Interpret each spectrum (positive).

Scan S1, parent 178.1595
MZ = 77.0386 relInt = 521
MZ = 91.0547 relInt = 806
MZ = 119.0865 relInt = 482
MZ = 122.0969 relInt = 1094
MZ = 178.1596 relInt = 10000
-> Likely formula C12H19N ([M+H]+, ion C12H20N+). (p = 0.91). RT 7.9 min.
Structure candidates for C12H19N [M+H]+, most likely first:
Propylamphetamine, CCCNC(C)Cc1ccccc1, p=0.35
not listed, p=0.65
Peak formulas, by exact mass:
77.0386 C6H5+
91.0547 C7H7+
119.0865 C9H11+
122.0969 C8H12N+
178.1596 precursor

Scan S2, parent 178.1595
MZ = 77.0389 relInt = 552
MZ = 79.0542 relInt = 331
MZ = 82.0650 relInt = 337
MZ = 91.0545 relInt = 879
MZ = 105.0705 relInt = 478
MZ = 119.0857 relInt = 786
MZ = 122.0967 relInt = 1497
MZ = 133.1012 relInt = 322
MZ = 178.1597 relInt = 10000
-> Likely formula C12H19N ([M+H]+, ion C12H20N+). (p = 0.95). RT 7.9 min.
Peak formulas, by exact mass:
77.0389 C6H5+
79.0542 C6H7+
82.0650 C5H8N+
91.0545 C7H7+
105.0705 C8H9+
119.0857 C9H11+
122.0967 C8H12N+
133.1012 C10H13+
178.1597 precursor

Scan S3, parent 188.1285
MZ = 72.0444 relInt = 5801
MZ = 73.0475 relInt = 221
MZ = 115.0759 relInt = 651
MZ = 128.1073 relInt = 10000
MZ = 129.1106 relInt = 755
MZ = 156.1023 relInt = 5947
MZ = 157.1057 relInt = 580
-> Likely formula C9H17NO3 ([M+H]+, ion C9H18NO3+). (p = 0.96). RT 8.3 min.
Structure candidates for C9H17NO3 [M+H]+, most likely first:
methyl 6-(dimethylamino)-6-oxohexanoate, COC(=O)CCCCC(=O)N(C)C, p=0.07
7-(dimethylamino)-7-oxoheptanoic acid, CN(C)C(=O)CCCCCC(=O)O, p=0.06
methyl 5-(dimethylamino)-2-methyl-5-oxopentanoate, COC(=O)C(C)CCC(=O)N(C)C, p=0.05
not listed, p=0.82
Peak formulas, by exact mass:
72.0444 C3H6NO+
115.0759 C6H11O2+
128.1073 C7H14NO+
156.1023 C8H14NO2+

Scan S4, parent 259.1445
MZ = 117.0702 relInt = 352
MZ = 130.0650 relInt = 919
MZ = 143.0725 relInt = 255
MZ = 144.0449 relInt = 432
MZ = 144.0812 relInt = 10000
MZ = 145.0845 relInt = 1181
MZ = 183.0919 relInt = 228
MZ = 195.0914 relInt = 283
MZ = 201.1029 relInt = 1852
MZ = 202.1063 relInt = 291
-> Likely formula C15H18N2O2 ([M+H]+, ion C15H19N2O2+). (p = 0.97). RT 7.9 min.
Peak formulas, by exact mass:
130.0650 C9H8N+
144.0449 C9H6NO+
144.0812 C10H10N+
201.1029 C12H13N2O+

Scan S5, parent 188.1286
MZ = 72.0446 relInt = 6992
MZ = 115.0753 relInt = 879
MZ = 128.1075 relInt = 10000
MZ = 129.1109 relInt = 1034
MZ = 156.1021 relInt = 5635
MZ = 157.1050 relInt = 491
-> Likely formula C9H17NO3 ([M+H]+, ion C9H18NO3+). (p = 0.95). RT 8.2 min.
Structure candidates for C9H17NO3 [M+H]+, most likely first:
methyl 6-(dimethylamino)-6-oxohexanoate, COC(=O)CCCCC(=O)N(C)C, p=0.07
7-(dimethylamino)-7-oxoheptanoic acid, CN(C)C(=O)CCCCCC(=O)O, p=0.06
methyl 5-(dimethylamino)-2-methyl-5-oxopentanoate, COC(=O)C(C)CCC(=O)N(C)C, p=0.05
not listed, p=0.82
Peak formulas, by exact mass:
72.0446 C3H6NO+
115.0753 C6H11O2+
128.1075 C7H14NO+
156.1021 C8H14NO2+

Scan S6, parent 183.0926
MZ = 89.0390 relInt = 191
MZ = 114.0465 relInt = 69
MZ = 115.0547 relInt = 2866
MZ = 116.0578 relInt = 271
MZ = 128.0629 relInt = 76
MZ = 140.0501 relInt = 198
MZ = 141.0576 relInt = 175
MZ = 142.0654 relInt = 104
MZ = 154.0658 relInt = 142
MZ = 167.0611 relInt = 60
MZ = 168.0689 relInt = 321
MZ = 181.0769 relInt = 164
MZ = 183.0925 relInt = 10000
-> Level 2: Harman | C12H10N2 | [M+H]+ | c1cnc(C)c2[nH]c3ccccc3c12. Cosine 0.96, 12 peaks. RT 8.1 min.
Peak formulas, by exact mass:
89.0390 C7H5+
115.0547 C9H7+
140.0501 C10H6N+
142.0654 C10H8N+
154.0658 C11H8N+
167.0611 C11H7N2+
168.0689 C11H8N2+•
183.0925 precursor

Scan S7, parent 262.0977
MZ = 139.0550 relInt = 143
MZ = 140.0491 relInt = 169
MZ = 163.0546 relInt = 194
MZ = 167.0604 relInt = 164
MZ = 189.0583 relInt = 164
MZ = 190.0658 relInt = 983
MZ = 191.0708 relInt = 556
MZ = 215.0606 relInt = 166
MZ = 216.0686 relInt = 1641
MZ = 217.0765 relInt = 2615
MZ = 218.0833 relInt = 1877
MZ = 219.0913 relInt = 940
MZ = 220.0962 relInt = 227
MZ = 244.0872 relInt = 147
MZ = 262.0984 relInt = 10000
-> Likely formula C16H11N3O ([M+H]+, ion C16H12N3O+). (p = 0.97). RT 8.3 min.
Structure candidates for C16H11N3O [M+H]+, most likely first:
10H-indolo[3,2-b]quinoline-11-carboxamide, NC(=O)c1c2ccccc2nc2c1[nH]c1ccccc12, p=0.25
not listed, p=0.75
Peak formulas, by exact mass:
139.0550 C11H7+
140.0491 C10H6N+
163.0546 C13H7+
167.0604 C11H7N2+
190.0658 C14H8N+
216.0686 C15H8N2+•
217.0765 C15H9N2+
218.0833 C15H10N2+•
219.0913 C15H11N2+
244.0872 C16H10N3+
262.0984 precursor

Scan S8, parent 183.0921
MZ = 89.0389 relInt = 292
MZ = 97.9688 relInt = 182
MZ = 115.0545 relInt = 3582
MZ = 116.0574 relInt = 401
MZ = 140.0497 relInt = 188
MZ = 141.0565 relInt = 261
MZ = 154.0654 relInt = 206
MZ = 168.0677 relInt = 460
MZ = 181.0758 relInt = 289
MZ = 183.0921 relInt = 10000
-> Harman, C12H10N2, [M+H]+, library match (level 2). SMILES Cc1nccc2c1[nH]c1ccccc12. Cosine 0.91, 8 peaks. RT 8.1 min.
Peak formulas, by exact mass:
89.0389 C7H5+
115.0545 C9H7+
140.0497 C10H6N+
154.0654 C11H8N+
168.0677 C11H8N2+•
183.0921 precursor

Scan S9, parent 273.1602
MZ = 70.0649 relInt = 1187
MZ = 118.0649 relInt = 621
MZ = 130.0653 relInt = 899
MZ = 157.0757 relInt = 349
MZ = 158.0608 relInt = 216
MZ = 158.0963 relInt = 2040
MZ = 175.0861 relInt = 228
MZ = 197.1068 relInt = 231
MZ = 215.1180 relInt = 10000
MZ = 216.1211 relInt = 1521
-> Formula only (level 4): C16H20N2O2, [M+H]+. RT 8.5 min.
Peak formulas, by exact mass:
70.0649 C4H8N+
118.0649 C8H8N+
130.0653 C9H8N+
158.0963 C11H12N+
215.1180 C13H15N2O+

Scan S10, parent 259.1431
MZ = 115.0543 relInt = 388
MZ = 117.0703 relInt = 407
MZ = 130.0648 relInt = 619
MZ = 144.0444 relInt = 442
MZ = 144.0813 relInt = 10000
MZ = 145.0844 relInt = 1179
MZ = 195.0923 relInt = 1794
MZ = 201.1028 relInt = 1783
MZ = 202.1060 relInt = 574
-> Likely formula C15H18N2O2 ([M+H]+, ion C15H19N2O2+). (p = 0.97). RT 7.8 min.
Peak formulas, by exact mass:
117.0703 C9H9+
130.0648 C9H8N+
144.0444 C9H6NO+
144.0813 C10H10N+
195.0923 C13H11N2+
201.1028 C12H13N2O+

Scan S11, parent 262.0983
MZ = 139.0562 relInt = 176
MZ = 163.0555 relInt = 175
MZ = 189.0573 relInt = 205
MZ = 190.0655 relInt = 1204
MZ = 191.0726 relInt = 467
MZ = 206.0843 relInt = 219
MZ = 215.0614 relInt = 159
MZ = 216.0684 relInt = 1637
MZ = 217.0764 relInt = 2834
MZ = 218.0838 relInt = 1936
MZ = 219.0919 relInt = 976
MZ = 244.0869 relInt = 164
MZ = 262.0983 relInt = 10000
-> Likely formula C16H11N3O ([M+H]+, ion C16H12N3O+). (p = 0.97). RT 8.3 min.
Structure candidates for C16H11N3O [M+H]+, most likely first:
10H-indolo[3,2-b]quinoline-11-carboxamide, NC(=O)c1c2ccccc2nc2c1[nH]c1ccccc12, p=0.25
not listed, p=0.75
Peak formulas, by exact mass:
190.0655 C14H8N+
191.0726 C14H9N+•
216.0684 C15H8N2+•
217.0764 C15H9N2+
218.0838 C15H10N2+•
219.0919 C15H11N2+
244.0869 C16H10N3+
262.0983 precursor

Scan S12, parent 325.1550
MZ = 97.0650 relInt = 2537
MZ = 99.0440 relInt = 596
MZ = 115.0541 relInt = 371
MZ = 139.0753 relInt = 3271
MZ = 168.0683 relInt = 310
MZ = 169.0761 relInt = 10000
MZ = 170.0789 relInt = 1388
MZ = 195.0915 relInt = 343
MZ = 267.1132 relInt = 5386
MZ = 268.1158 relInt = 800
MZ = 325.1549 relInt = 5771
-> Best ion formula, uncertain: C19H21N2O3+. (p = 0.61). RT 8.4 min.
Peak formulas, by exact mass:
97.0650 C6H9O+
99.0440 C5H7O2+
139.0753 C8H11O2+
169.0761 C11H9N2+
267.1132 C16H15N2O2+
325.1549 precursor

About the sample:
The study covers: Alphaproteobacteria, Gammaproteobacteria, Epsilonproteobacteria, Rubrobacteridae
Instrument: maXis
Preparation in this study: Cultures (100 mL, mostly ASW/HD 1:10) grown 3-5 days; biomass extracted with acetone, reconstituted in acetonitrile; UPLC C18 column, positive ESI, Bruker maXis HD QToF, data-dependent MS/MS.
Sample metadata: extract: acetone extract of biomass; method: C18 reversed phase, positive ESI, maXis QToF; material: bacterial cells
Dataset: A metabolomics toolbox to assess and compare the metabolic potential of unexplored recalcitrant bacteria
